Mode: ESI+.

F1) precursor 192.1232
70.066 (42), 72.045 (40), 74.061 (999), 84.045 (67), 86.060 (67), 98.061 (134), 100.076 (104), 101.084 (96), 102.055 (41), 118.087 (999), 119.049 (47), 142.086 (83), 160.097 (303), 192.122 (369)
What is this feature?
The ion is C8H18NO4+. (p = 1.00). Eluted at 0.8 min.
Peak formulas, by exact mass: 70.066 = C4H8N+; 72.045 = C3H6NO+; 74.061 = C3H8NO+; 84.045 = C4H6NO+; 86.060 = C4H8NO+; 98.061 = C5H8NO+ (loss of C3H10O3); 100.076 = C5H10NO+ (loss of C3H8O3); 102.055 = C4H8NO2+ (loss of C4H10O2); 118.087 = C5H12NO2+ (loss of C3H6O2); 142.086 = C7H12NO2+ (loss of CH6O2); 160.097 = C7H14NO3+ (loss of CH4O); 192.122 = C8H18NO4+ (precursor)
Candidates for C8H17NO4 [M+H]+, with the chance of each: 5-amino-4,6-dimethoxy-2-methyloxan-3-ol, COC1OC(C)C(O)C(OC)C1N: 0.09; 4-amino-2-methoxy-4,6-dimethyloxane-3,5-diol, COC1OC(C)C(O)C(C)(N)C1O (in silico): 0.07; 5-amino-2,3-dimethoxy-6-methyloxan-4-ol, COC1OC(C)C(N)C(O)C1OC: 0.06; 2-methoxy-6-methyl-4-(methylamino)oxane-3,5-diol, CNC1C(O)C(C)OC(OC)C1O (in silico): 0.03; not listed: 0.75

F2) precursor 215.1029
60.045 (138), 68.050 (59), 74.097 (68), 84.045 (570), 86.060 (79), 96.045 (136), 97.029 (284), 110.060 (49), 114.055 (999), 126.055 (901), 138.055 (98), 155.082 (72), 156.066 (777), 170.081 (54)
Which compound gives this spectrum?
The ion is C9H15N2O4+. (p = 0.99). Eluted at 0.9 min.
Peak formulas, by exact mass: 60.045 = C2H6NO+; 68.050 = C4H6N+; 74.097 = C4H12N+; 84.045 = C4H6NO+; 86.060 = C4H8NO+; 96.045 = C5H6NO+; 97.029 = C5H5O2+; 110.060 = C6H8NO+; 114.055 = C5H8NO2+; 126.055 = C6H8NO2+ (loss of C3H7NO2); 138.055 = C7H8NO2+ (loss of C2H7NO2); 155.082 = C7H11N2O2+ (loss of C2H4O2); 156.066 = C7H10NO3+ (loss of C2H5NO); 170.081 = C8H12NO3+ (loss of CH3NO)

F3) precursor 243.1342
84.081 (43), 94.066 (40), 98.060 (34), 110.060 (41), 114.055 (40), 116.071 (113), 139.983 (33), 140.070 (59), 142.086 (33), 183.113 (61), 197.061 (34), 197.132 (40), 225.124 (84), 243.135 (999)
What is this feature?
The ion is C11H19N2O4+. Class: Carboxylic acids and derivatives. (p = 0.93). Eluted at 0.9 min.
Peak formulas, by exact mass: 84.081 = C5H10N+; 94.066 = C6H8N+; 98.060 = C5H8NO+; 110.060 = C6H8NO+; 114.055 = C5H8NO2+; 116.071 = C5H10NO2+; 140.070 = C7H10NO2+; 142.086 = C7H12NO2+; 183.113 = C9H15N2O2+ (loss of C2H4O2); 225.124 = C11H17N2O3+ (loss of H2O); 243.135 = C11H19N2O4+ (precursor)

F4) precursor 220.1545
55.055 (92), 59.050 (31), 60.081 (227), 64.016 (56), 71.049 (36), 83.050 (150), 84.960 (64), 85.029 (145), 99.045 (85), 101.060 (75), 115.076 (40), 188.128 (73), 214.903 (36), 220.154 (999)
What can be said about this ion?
The ion is C10H22NO4+. (p = 0.94). Eluted at 0.8 min.
Peak formulas, by exact mass: 55.055 = C4H7+; 59.050 = C3H7O+; 60.081 = C3H10N+; 71.049 = C4H7O+; 83.050 = C5H7O+; 85.029 = C4H5O2+; 99.045 = C5H7O2+; 101.060 = C5H9O2+; 115.076 = C6H11O2+; 188.128 = C9H18NO3+ (loss of CH4O); 220.154 = C10H22NO4+ (precursor)
Candidates for C10H22NO4 [M]+, with the chance of each: COC1OC(C)C(O)C([N+](C)(C)C)C1O: 0.28; COC1OC(C)C(O)C(O)C1[N+](C)(C)C (in silico): 0.04; not listed: 0.68

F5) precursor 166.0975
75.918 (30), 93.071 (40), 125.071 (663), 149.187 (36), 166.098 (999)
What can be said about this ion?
The ion is C8H12N3O+. (p = 0.98). Eluted at 0.1 min.
Peak formulas, by exact mass: 93.071 = C7H9+ (loss of CH3N3O); 125.071 = C6H9N2O+ (loss of C2H3N); 166.098 = C8H12N3O+ (precursor)

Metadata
Source given for the study: environmental samples
MS platform: Q Exactive HF
Preparation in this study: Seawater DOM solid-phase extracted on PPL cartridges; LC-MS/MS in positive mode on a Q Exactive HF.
Extract: PPL solid-phase extraction
Setting: ocean cast 67
Material: seawater dissolved organic matter
Method: LC-MS/MS positive mode, Q Exactive HF
Data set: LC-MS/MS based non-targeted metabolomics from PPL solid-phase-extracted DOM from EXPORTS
